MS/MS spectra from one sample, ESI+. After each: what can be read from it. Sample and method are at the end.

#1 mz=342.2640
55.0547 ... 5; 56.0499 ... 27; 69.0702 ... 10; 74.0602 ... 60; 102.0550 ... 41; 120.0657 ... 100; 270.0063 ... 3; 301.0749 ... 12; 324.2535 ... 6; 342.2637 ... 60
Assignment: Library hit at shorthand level: FA 15:1 amide of threonine | C19H35NO4 | [M+H]+. Observed at 16.9 min.
Annotated peaks: 55.0547 C4H7+ | 56.0499 C3H6N+ | 69.0702 C5H9+ | 74.0602 C3H8NO+ | 102.0550 C4H8NO2+ | 120.0657 C4H10NO3+ | 324.2535 C19H34NO3+ (H2O lost) | 342.2637 precursor

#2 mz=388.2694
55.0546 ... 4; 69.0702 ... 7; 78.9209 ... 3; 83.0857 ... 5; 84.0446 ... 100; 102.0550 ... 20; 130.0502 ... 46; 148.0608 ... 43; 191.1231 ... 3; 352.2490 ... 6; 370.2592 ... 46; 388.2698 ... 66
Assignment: C20H38NO6+; most likely C20H37NO6 as [M+H]+. No structure assigned. Observed at 17.7 min.
Annotated peaks: 69.0702 C5H9+ | 83.0857 C6H11+ | 84.0446 C4H6NO+ | 102.0550 C4H8NO2+ | 130.0502 C5H8NO3+ | 148.0608 C5H10NO4+ | 352.2490 C20H34NO4+ (2 H2O lost) | 370.2592 C20H36NO5+ (H2O lost) | 388.2698 precursor

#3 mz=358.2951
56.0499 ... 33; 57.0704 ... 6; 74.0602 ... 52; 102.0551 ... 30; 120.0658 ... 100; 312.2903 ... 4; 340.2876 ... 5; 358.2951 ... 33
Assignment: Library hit: Thr-C16:0; C20H39NO4; [M+H]+; CCCCCCCCCCCCCCCC(=O)NC(C(=O)O)C(C)O. Alternative with the same formula: CCCCCCCCCCCCCCCC(=O)NC(CCO)C(=O)O. Observed at 19.2 min.
Annotated peaks: 56.0499 C3H6N+ | 57.0704 C4H9+ | 74.0602 C3H8NO+ | 102.0551 C4H8NO2+ | 120.0658 C4H10NO3+ | 358.2951 precursor

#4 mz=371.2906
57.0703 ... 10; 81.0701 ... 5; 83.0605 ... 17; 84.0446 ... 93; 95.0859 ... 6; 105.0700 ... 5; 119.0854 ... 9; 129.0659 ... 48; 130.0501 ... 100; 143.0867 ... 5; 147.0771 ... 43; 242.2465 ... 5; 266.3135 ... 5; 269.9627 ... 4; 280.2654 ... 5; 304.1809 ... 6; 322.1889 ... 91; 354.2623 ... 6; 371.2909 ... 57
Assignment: C20H39N2O4+; most likely C20H38N2O4 as [M+H]+. No structure assigned. Observed at 18.1 min.
Annotated peaks: 57.0703 C4H9+ | 81.0701 C6H9+ | 83.0605 C4H7N2+ | 84.0446 C4H6NO+ | 95.0859 C7H11+ | 105.0700 C8H9+ | 119.0854 C9H11+ | 129.0659 C5H9N2O2+ | 130.0501 C5H8NO3+ | 143.0867 C11H11+ | 147.0771 C5H11N2O3+ | 371.2909 precursor
Ranked candidates for C20H38N2O4 [M+H]+: 0.09 5-amino-5-oxo-2-(pentadecanoylamino)pentanoic acid, CCCCCCCCCCCCCCC(=O)NC(CCC(N)=O)C(=O)O (in silico) | 0.91 not listed

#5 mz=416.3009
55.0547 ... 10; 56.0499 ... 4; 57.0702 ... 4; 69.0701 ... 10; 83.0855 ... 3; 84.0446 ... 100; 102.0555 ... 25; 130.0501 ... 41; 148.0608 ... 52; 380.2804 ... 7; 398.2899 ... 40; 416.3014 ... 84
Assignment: C22H42NO6+; most likely C22H41NO6 as [M+H]+. No structure assigned. Observed at 18.4 min.
Annotated peaks: 55.0547 C4H7+ | 56.0499 C3H6N+ | 69.0701 C5H9+ | 84.0446 C4H6NO+ | 102.0555 C4H8NO2+ | 130.0501 C5H8NO3+ | 148.0608 C5H10NO4+ | 380.2804 C22H38NO4+ (2 H2O lost) | 398.2899 C22H40NO5+ (H2O lost) | 416.3014 precursor
Ranked candidates for C22H41NO6 [M+H]+: 0.19 CCCCCCCCCCCCCCC(O)CC(=O)NC(CCC(=O)O)C(=O)O (in silico) | 0.81 not listed

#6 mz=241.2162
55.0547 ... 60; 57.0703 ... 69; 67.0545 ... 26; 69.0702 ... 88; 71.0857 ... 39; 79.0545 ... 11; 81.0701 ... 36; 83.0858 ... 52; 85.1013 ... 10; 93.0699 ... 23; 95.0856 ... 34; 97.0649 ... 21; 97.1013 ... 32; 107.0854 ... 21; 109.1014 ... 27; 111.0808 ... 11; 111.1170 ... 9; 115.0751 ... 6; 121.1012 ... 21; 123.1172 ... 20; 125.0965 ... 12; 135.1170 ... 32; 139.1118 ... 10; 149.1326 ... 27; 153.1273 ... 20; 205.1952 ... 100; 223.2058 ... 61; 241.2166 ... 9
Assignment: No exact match. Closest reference: 16-hydroxypalmitic acid, O=C(O)CCCCCCCCCCCCCCCO ([M+H-H2O]+ 255.2319), shifted by -14.0157 (-CH2). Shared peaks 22, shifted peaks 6. Ion formula C15H29O2+. Observed at 17.6 min.
Annotated peaks: 55.0547 C4H7+ (C11H22O2 lost) | 57.0703 C4H9+ (C11H20O2 lost) | 67.0545 C5H7+ (C10H22O2 lost) | 69.0702 C5H9+ (C10H20O2 lost) | 71.0857 C5H11+ (C10H18O2 lost) | 79.0545 C6H7+ (C9H22O2 lost) | 81.0701 C6H9+ (C9H20O2 lost) | 83.0858 C6H11+ (C9H18O2 lost) | 85.1013 C6H13+ (C9H16O2 lost) | 93.0699 C7H9+ (C8H20O2 lost) | 95.0856 C7H11+ (C8H18O2 lost) | 97.0649 C6H9O+ (C9H20O lost) | 97.1013 C7H13+ (C8H16O2 lost) | 107.0854 C8H11+ (C7H18O2 lost) | 109.1014 C8H13+ (C7H16O2 lost) | 111.0808 C7H11O+ (C8H18O lost) | 111.1170 C8H15+ (C7H14O2 lost) | 115.0751 C6H11O2+ (C9H18 lost) | 121.1012 C9H13+ (C6H16O2 lost) | 123.1172 C9H15+ (C6H14O2 lost) | 125.0965 C8H13O+ (C7H16O lost) | 139.1118 C9H15O+ (C6H14O lost) | 153.1273 C10H17O+ (C5H12O lost) | 205.1952 C15H25+ (2 H2O lost) | 223.2058 C15H27O+ (H2O lost) | 241.2166 precursor

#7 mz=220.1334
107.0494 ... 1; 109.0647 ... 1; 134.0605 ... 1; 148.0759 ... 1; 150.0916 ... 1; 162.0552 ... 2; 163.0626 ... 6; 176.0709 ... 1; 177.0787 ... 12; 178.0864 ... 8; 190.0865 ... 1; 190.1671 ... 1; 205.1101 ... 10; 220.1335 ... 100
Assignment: C13H18NO2+; most likely C13H17NO2 as [M+H]+. No structure assigned. Observed at 18.0 min.
Annotated peaks: 107.0494 C7H7O+ (C6H11NO lost) | 109.0647 C7H9O+ (C6H9NO lost) | 134.0605 C8H8NO+ (C5H10O lost) | 148.0759 C9H10NO+ (C4H8O lost) | 150.0916 C9H12NO+ (C4H6O lost) | 162.0552 C9H8NO2+ (C4H10 lost) | 163.0626 C9H9NO2+• | 176.0709 C10H10NO2+ (C3H8 lost) | 177.0787 C10H11NO2+• | 178.0864 C10H12NO2+ (C3H6 lost) | 190.0865 C11H12NO2+ (C2H6 lost) | 205.1101 C12H15NO2+• | 220.1335 precursor

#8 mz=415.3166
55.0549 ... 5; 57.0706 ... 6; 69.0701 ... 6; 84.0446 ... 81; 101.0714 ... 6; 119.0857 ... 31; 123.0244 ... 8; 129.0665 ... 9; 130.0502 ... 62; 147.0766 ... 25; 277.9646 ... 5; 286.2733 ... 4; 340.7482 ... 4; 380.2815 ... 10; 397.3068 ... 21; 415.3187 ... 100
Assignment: C22H43N2O5+; most likely C22H42N2O5 as [M+H]+. No structure assigned. Class: Carboxylic acids and derivatives. Observed at 18.2 min.
Annotated peaks: 55.0549 C4H7+ | 57.0706 C4H9+ | 69.0701 C5H9+ | 84.0446 C4H6NO+ | 101.0714 C4H9N2O+ | 119.0857 C9H11+ | 129.0665 C5H9N2O2+ | 130.0502 C5H8NO3+ | 147.0766 C5H11N2O3+ | 397.3068 C22H41N2O4+ (H2O lost) | 415.3187 precursor
Ranked candidates for C22H42N2O5 [M+H]+: 0.14 CCCCCCCCCCCCCCC(O)CC(=O)NC(CCC(N)=O)C(=O)O (in silico) | 0.86 not listed

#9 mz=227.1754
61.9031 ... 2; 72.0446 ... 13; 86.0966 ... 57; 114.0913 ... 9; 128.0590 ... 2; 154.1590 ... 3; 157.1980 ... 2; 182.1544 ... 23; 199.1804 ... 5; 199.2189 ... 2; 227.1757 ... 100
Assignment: C12H23N2O2+; most likely C12H22N2O2 as [M+H]+. No structure assigned. Observed at 15.5 min.
Annotated peaks: 72.0446 C3H6NO+ (C9H17NO lost) | 86.0966 C5H12N+ (C7H11NO2 lost) | 114.0913 C6H12NO+ (C6H11NO lost) | 154.1590 C10H20N+ (C2H3NO2 lost) | 182.1544 C11H20NO+ (CH3NO lost) | 199.1804 C11H23N2O+ (CO lost) | 227.1757 precursor
Ranked candidates for C12H22N2O2 [M+H]+: 0.51 Cyclo(L-leucyl-leucyl), CC(C)CC1NC(=O)C(CC(C)C)NC1=O | 0.04 Cyclo-(Leu-Ile), CCC(C)C1N=C(O)C(CC(C)C)N=C1O | 0.45 not listed

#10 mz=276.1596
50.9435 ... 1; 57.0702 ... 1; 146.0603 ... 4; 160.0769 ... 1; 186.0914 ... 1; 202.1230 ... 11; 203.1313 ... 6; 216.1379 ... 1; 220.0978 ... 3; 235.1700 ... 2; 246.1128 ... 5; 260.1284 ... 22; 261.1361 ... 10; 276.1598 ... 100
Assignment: C16H22NO3+; most likely C16H21NO3 as [M+H]+. No structure assigned. Observed at 18.1 min.
Annotated peaks: 57.0702 C4H9+ | 146.0603 C9H8NO+ (C7H14O2 lost) | 160.0769 C10H10NO+ (C6H12O2 lost) | 186.0914 C12H12NO+ (C4H10O2 lost) | 202.1230 C13H16NO+ (C3H6O2 lost) | 203.1313 C13H17NO+• | 216.1379 C14H18NO+ (C2H4O2 lost) | 220.0978 C12H14NO3+ (C4H8 lost) | 246.1128 C14H16NO3+ (C2H6 lost) | 260.1284 C15H18NO3+ (CH4 lost) | 261.1361 C15H19NO3+• | 276.1598 precursor

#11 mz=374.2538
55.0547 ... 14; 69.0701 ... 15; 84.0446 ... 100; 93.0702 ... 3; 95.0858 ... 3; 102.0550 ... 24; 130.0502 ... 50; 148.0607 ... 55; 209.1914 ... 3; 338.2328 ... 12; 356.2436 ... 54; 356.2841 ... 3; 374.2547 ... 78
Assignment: C19H36NO6+; most likely C19H35NO6 as [M+H]+. No structure assigned. Observed at 17.4 min.
Annotated peaks: 55.0547 C4H7+ | 69.0701 C5H9+ | 84.0446 C4H6NO+ | 102.0550 C4H8NO2+ | 130.0502 C5H8NO3+ | 148.0607 C5H10NO4+ | 338.2328 C19H32NO4+ (2 H2O lost) | 356.2436 C19H34NO5+ (H2O lost) | 374.2547 precursor
Ranked candidates for C19H35NO6 [M+H]+: 0.12 3-hydroxytetradecanoyl glutamic acid, CCCCCCCCCCCC(O)CC(=O)NC(CCC(=O)O)C(=O)O (in silico) | 0.88 not listed

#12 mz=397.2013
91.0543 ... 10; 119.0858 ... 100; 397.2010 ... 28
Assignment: Ion formula C24H29O5+; adduct and structure open. Observed at 17.5 min.
Annotated peaks: 91.0543 C7H7+ | 119.0858 C9H11+ | 397.2010 precursor

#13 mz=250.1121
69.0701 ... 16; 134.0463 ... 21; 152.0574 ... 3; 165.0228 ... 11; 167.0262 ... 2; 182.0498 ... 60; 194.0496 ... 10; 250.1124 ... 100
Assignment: C11H16N5S+; most likely C11H15N5S as [M+H]+. No structure assigned. Observed at 16.3 min.
Annotated peaks: 69.0701 C5H9+ (C6H7N5S lost) | 134.0463 C5H4N5+ (C6H12S lost) | 165.0228 C6H5N4S+ (C5H11N lost) | 182.0498 C6H8N5S+ (C5H8 lost) | 194.0496 C7H8N5S+ (C4H8 lost) | 250.1124 precursor
Ranked candidates for C11H15N5S [M+H]+: 0.34 N-(3-methylbut-2-enyl)-2-methylsulfanyl-7H-purin-6-amine, CSc1nc(NCC=C(C)C)c2[nH]cnc2n1 | 0.66 not listed

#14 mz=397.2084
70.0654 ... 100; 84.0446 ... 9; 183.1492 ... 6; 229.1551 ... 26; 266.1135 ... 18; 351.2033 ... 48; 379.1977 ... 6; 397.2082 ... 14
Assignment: C18H29N4O6+; most likely C18H28N4O6 as [M+H]+. No structure assigned. Observed at 8.6 min.
Annotated peaks: 70.0654 C4H8N+ | 84.0446 C4H6NO+ | 183.1492 C10H19N2O+ | 229.1551 C11H21N2O3+ (C7H8N2O3 lost) | 266.1135 C12H16N3O4+ (C6H13NO2 lost) | 351.2033 C17H27N4O4+ (CH2O2 lost) | 379.1977 C18H27N4O5+ (H2O lost) | 397.2082 precursor
Ranked candidates for C18H28N4O6 [M+H]+: 0.11 CCC(C)C(NC(=O)C1CCCN1C(=O)CNC(=O)C1CCC(=O)N1)C(=O)O (in silico) | 0.03 CC(C)CC(NC(=O)C1CCCN1C(=O)CNC(=O)C1CCC(=O)N1)C(=O)O (in silico) | 0.86 not listed

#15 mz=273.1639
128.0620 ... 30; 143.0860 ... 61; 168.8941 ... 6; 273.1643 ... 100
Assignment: Ion formula C21H21+; adduct and structure open. Observed at 18.4 min.
Annotated peaks: 128.0620 C10H8+• | 143.0860 C11H11+ (C10H10 lost) | 273.1643 precursor

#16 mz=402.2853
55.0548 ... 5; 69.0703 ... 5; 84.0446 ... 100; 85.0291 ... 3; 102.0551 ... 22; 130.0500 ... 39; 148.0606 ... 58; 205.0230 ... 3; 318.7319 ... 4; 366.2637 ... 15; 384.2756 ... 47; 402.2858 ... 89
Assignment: C21H40NO6+; most likely C21H39NO6 as [M+H]+. No structure assigned. Observed at 18.1 min.
Annotated peaks: 55.0548 C4H7+ | 69.0703 C5H9+ | 84.0446 C4H6NO+ | 102.0551 C4H8NO2+ | 130.0500 C5H8NO3+ | 148.0606 C5H10NO4+ | 366.2637 C21H36NO4+ (2 H2O lost) | 384.2756 C21H38NO5+ (H2O lost) | 402.2858 precursor
Ranked candidates for C21H39NO6 [M+H]+: 0.11 3-hydroxyhexadecanoyl glutamic acid, CCCCCCCCCCCCCC(O)CC(=O)NC(CCC(=O)O)C(=O)O (in silico) | 0.09 2-(16-hydroxyhexadecanoylamino)pentanedioic acid, O=C(O)CCC(NC(=O)CCCCCCCCCCCCCCCO)C(=O)O | 0.80 not listed

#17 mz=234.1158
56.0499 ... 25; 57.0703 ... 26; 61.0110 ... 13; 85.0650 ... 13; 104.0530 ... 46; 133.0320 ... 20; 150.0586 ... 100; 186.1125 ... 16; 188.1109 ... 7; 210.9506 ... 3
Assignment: C10H20NO3S+; most likely C10H19NO3S as [M+H]+. No structure assigned. Observed at 14.8 min.
Annotated peaks: 56.0499 C3H6N+ (C7H14O3S lost) | 57.0703 C4H9+ (C6H11NO3S lost) | 61.0110 C2H5S+ (C8H15NO3 lost) | 85.0650 C5H9O+ (C5H11NO2S lost) | 104.0530 C4H10NS+ (C6H10O3 lost) | 133.0320 C5H9O2S+ (C5H11NO lost) | 150.0586 C5H12NO2S+ (C5H8O lost) | 186.1125 C9H16NO3+ (CH4S lost) | 188.1109 C9H18NOS+ (CH2O2 lost)

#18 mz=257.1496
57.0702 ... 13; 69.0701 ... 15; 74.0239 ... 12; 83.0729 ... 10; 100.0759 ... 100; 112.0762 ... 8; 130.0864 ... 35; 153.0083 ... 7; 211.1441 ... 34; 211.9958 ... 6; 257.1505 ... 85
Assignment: Tentative composition C12H21N2O4+. Class: Carboxylic acids and derivatives. Observed at 17.3 min.
Annotated peaks: 57.0702 C4H9+ | 69.0701 C5H9+ (C7H12N2O4 lost) | 74.0239 C2H4NO2+ (C10H17NO2 lost) | 100.0759 C5H10NO+ (C7H11NO3 lost) | 112.0762 C6H10NO+ (C6H11NO3 lost) | 130.0864 C6H12NO2+ (C6H9NO2 lost) | 211.1441 C11H19N2O2+ (CH2O2 lost) | 257.1505 precursor
Ranked candidates for C12H20N2O4 [M+H]+: 0.26 CC(C)CC1=[N+]([O-])C(=O)C(CC(C)C)N(O)C1=O | 0.05 CC(C)(C)C(NC(=O)O)C(=O)N1CCCC1C=O | 0.69 not listed

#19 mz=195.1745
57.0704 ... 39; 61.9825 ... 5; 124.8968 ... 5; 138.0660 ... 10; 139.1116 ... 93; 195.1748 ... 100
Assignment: Ion formula C13H23O+; adduct and structure open. Observed at 18.4 min.
Annotated peaks: 57.0704 C4H9+ (C9H14O lost) | 139.1116 C9H15O+ (C4H8 lost) | 195.1748 precursor

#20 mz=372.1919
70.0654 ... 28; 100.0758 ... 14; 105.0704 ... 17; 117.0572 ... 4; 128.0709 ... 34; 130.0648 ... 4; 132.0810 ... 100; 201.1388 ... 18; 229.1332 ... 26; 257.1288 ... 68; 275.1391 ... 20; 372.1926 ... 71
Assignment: C20H26N3O4+; most likely C20H25N3O4 as [M+H]+. No structure assigned. Class: Carboxylic acids and derivatives. Observed at 11.9 min.
Annotated peaks: 70.0654 C4H8N+ | 100.0758 C5H10NO+ | 105.0704 C8H9+ | 128.0709 C6H10NO2+ | 132.0810 C9H10N+ | 201.1388 C13H17N2+ (C7H9NO4 lost) | 229.1332 C14H17N2O+ (C6H9NO3 lost) | 257.1288 C15H17N2O2+ (C5H9NO2 lost) | 275.1391 C15H19N2O3+ (C5H7NO lost) | 372.1926 precursor

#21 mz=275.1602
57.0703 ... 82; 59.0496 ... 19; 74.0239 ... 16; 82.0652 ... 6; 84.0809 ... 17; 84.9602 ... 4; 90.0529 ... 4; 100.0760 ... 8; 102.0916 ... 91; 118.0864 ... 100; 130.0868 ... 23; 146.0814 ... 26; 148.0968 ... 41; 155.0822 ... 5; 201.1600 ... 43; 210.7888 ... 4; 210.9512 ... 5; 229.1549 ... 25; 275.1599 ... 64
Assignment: Ion formula C12H23N2O5+; adduct and structure open. Class: Carboxylic acids and derivatives. Observed at 16.1 min.
Annotated peaks: 57.0703 C4H9+ | 59.0496 C3H7O+ | 74.0239 C2H4NO2+ | 82.0652 C5H8N+ (C7H15NO5 lost) | 84.0809 C5H10N+ (C7H13NO5 lost) | 100.0760 C5H10NO+ (C7H13NO4 lost) | 102.0916 C5H12NO+ (C7H11NO4 lost) | 118.0864 C5H12NO2+ (C7H11NO3 lost) | 130.0868 C6H12NO2+ (C6H11NO3 lost) | 146.0814 C6H12NO3+ (C6H11NO2 lost) | 148.0968 C6H14NO3+ (C6H9NO2 lost) | 155.0822 C7H11N2O2+ (C5H12O3 lost) | 201.1600 C10H21N2O2+ (C2H2O3 lost) | 229.1549 C11H21N2O3+ (CH2O2 lost) | 275.1599 precursor

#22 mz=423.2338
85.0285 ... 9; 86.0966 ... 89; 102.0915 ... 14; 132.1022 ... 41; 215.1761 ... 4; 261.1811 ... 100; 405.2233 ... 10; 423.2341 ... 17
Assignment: Best formula C18H34N2O9 as [M+H]+; not identified further. Observed at 13.7 min.
Annotated peaks: 85.0285 C4H5O2+ | 86.0966 C5H12N+ | 102.0915 C5H12NO+ | 132.1022 C6H14NO2+ | 215.1761 C11H23N2O2+ | 261.1811 C12H25N2O4+ (C6H10O5 lost) | 405.2233 C18H33N2O8+ (H2O lost) | 423.2341 precursor

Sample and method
Sample origin: Camellia sinensis
Acquired on: Thermo Q-Exactive Focus
Material: dark tea leaves
Project: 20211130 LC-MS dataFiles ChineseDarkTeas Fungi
